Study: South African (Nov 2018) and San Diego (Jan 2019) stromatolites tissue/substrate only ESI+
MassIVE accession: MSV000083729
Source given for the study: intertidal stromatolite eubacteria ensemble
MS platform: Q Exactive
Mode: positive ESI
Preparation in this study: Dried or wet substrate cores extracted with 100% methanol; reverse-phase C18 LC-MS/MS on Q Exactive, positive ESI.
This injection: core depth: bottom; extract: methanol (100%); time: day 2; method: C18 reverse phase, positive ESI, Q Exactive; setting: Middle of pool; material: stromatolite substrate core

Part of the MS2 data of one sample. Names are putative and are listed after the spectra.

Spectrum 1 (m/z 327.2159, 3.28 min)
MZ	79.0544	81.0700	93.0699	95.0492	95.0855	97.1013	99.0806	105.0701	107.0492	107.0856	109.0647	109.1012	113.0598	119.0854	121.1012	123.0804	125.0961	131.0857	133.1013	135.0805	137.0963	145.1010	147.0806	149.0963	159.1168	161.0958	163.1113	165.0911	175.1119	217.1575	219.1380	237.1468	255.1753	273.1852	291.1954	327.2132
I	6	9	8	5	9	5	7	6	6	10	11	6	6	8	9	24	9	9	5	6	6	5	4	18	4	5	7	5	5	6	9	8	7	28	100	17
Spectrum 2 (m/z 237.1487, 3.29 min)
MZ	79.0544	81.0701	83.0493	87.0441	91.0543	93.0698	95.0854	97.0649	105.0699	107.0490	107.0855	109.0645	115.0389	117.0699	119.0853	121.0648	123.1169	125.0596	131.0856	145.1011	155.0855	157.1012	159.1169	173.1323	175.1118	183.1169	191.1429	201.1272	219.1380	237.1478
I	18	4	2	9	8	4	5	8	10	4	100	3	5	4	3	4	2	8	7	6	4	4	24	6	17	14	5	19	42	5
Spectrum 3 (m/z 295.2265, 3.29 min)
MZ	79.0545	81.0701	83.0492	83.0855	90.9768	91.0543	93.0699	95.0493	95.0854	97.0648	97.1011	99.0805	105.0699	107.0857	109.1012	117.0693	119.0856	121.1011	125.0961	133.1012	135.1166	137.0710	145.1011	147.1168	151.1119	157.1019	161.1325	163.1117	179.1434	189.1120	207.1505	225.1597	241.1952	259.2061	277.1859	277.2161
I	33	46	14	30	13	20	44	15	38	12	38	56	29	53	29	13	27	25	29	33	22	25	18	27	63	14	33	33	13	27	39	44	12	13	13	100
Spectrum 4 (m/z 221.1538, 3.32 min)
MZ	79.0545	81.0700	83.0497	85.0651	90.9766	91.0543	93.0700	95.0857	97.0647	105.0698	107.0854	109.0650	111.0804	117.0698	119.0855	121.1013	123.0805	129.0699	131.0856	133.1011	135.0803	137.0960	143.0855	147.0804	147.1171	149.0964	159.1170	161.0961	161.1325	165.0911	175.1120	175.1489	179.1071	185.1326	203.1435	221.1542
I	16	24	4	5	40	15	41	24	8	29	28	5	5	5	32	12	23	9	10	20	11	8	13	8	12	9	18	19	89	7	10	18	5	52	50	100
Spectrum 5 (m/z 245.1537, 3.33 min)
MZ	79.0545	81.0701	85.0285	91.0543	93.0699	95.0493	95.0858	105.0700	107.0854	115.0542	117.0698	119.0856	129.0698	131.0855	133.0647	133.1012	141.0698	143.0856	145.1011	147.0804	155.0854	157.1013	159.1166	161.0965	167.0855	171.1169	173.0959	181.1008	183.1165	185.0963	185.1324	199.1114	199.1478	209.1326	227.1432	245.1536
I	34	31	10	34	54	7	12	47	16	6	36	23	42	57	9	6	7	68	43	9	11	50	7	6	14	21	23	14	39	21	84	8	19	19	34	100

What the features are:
1 (327.2159): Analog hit: FA 18:2;O3 | [M+H-H2O]+ | delta +15.9949 | +O. Ion formula C18H31O5+. Treat the relationship as a lead only.
Assigned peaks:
  79.0544 = C6H7+
  81.0700 = C6H9+
  93.0699 = C7H9+
  95.0492 = C6H7O+
  95.0855 = C7H11+
  97.1013 = C7H13+
  99.0806 = C6H11O+
  105.0701 = C8H9+
  107.0492 = C7H7O+
  107.0856 = C8H11+
  109.0647 = C7H9O+
  109.1012 = C8H13+
  113.0598 = C6H9O2+
  119.0854 = C9H11+
  121.1012 = C9H13+
  123.0804 = C8H11O+
  125.0961 = C8H13O+
  131.0857 = C10H11+
  133.1013 = C10H13+
  135.0805 = C9H11O+
  137.0963 = C9H13O+
  145.1010 = C11H13+
  147.0806 = C10H11O+
  149.0963 = C10H13O+
  159.1168 = C12H15+
  161.0958 = C11H13O+
  163.1113 = C11H15O+
  165.0911 = C10H13O2+
  175.1119 = C12H15O+
  255.1753 = C18H23O+ (loss of H8O4)
  273.1852 = C18H25O2+ (loss of 3 H2O)
  291.1954 = C18H27O3+ (loss of 2 H2O)
  327.2132 = C18H31O5+ precursor
2 (237.1487): Composition C14H21O3+; not identified further.
Assigned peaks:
  79.0544 = C6H7+
  81.0701 = C6H9+
  87.0441 = C4H7O2+
  91.0543 = C7H7+
  95.0854 = C7H11+
  97.0649 = C6H9O+
  105.0699 = C8H9+
  107.0490 = C7H7O+
  107.0855 = C8H11+
  115.0389 = C5H7O3+
  117.0699 = C9H9+
  121.0648 = C8H9O+
  125.0596 = C7H9O2+
  131.0856 = C10H11+
  145.1011 = C11H13+ (loss of C3H8O3)
  155.0855 = C12H11+ (loss of C2H10O3)
  157.1012 = C12H13+ (loss of C2H8O3)
  159.1169 = C12H15+ (loss of C2H6O3)
  173.1323 = C13H17+ (loss of CH2O2 + H2O)
  175.1118 = C12H15O+ (loss of C2H6O2)
  183.1169 = C14H15+ (loss of 3 H2O)
  191.1429 = C13H19O+ (loss of CH2O2)
  201.1272 = C14H17O+ (loss of 2 H2O)
  219.1380 = C14H19O2+ (loss of H2O)
  237.1478 = C14H21O3+ precursor
3 (295.2265): Composition C18H31O3+; not identified further.
Assigned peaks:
  79.0545 = C6H7+
  81.0701 = C6H9+
  83.0492 = C5H7O+
  83.0855 = C6H11+
  91.0543 = C7H7+
  93.0699 = C7H9+
  95.0493 = C6H7O+
  95.0854 = C7H11+
  97.0648 = C6H9O+
  97.1011 = C7H13+
  99.0805 = C6H11O+
  105.0699 = C8H9+
  107.0857 = C8H11+
  109.1012 = C8H13+
  117.0693 = C9H9+
  119.0856 = C9H11+
  121.1011 = C9H13+
  125.0961 = C8H13O+
  133.1012 = C10H13+
  135.1166 = C10H15+
  145.1011 = C11H13+
  147.1168 = C11H15+
  151.1119 = C10H15O+
  157.1019 = C12H13+
  161.1325 = C12H17+
  163.1117 = C11H15O+
  179.1434 = C12H19O+
  241.1952 = C18H25+ (loss of 3 H2O)
  259.2061 = C18H27O+ (loss of 2 H2O)
  277.2161 = C18H29O2+ (loss of H2O)
4 (221.1538): Composition C14H21O2+; not identified further.
Assigned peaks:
  79.0545 = C6H7+
  81.0700 = C6H9+
  83.0497 = C5H7O+
  85.0651 = C5H9O+
  91.0543 = C7H7+
  93.0700 = C7H9+
  95.0857 = C7H11+
  97.0647 = C6H9O+
  105.0698 = C8H9+
  107.0854 = C8H11+
  109.0650 = C7H9O+
  111.0804 = C7H11O+
  117.0698 = C9H9+
  119.0855 = C9H11+
  121.1013 = C9H13+
  123.0805 = C8H11O+ (loss of C6H10O)
  131.0856 = C10H11+ (loss of C4H10O2)
  133.1011 = C10H13+ (loss of C4H8O2)
  135.0803 = C9H11O+ (loss of C5H10O)
  137.0960 = C9H13O+ (loss of C5H8O)
  143.0855 = C11H11+ (loss of C3H10O2)
  147.0804 = C10H11O+ (loss of C4H10O)
  147.1171 = C11H15+ (loss of C3H6O2)
  149.0964 = C10H13O+ (loss of C4H8O)
  159.1170 = C12H15+ (loss of C2H6O2)
  161.0961 = C11H13O+ (loss of C3H8O)
  161.1325 = C12H17+ (loss of C2H4O2)
  165.0911 = C10H13O2+ (loss of C4H8)
  175.1120 = C12H15O+ (loss of C2H6O)
  175.1489 = C13H19+ (loss of CH2O2)
  179.1071 = C11H15O2+ (loss of C3H6)
  185.1326 = C14H17+ (loss of 2 H2O)
  203.1435 = C14H19O+ (loss of H2O)
  221.1542 = C14H21O2+ precursor
5 (245.1537): Composition C16H21O2+; not identified further.
Assigned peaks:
  79.0545 = C6H7+
  81.0701 = C6H9+
  85.0285 = C4H5O2+
  91.0543 = C7H7+
  93.0699 = C7H9+
  95.0493 = C6H7O+
  95.0858 = C7H11+
  105.0700 = C8H9+
  107.0854 = C8H11+
  115.0542 = C9H7+
  117.0698 = C9H9+
  119.0856 = C9H11+
  129.0698 = C10H9+
  131.0855 = C10H11+
  133.0647 = C9H9O+
  133.1012 = C10H13+
  141.0698 = C11H9+
  143.0856 = C11H11+
  145.1011 = C11H13+
  147.0804 = C10H11O+ (loss of C6H10O)
  155.0854 = C12H11+ (loss of C4H10O2)
  157.1013 = C12H13+ (loss of C4H8O2)
  159.1166 = C12H15+ (loss of C4H6O2)
  161.0965 = C11H13O+ (loss of C5H8O)
  167.0855 = C13H11+ (loss of C3H10O2)
  171.1169 = C13H15+ (loss of C3H6O2)
  173.0959 = C12H13O+ (loss of C4H8O)
  181.1008 = C14H13+ (loss of C2H8O2)
  183.1165 = C14H15+ (loss of C2H6O2)
  185.0963 = C13H13O+ (loss of C3H8O)
  185.1324 = C14H17+ (loss of C2H4O2)
  199.1114 = C14H15O+ (loss of C2H6O)
  199.1478 = C15H19+ (loss of CH2O2)
  209.1326 = C16H17+ (loss of 2 H2O)
  227.1432 = C16H19O+ (loss of H2O)
  245.1536 = C16H21O2+ precursor
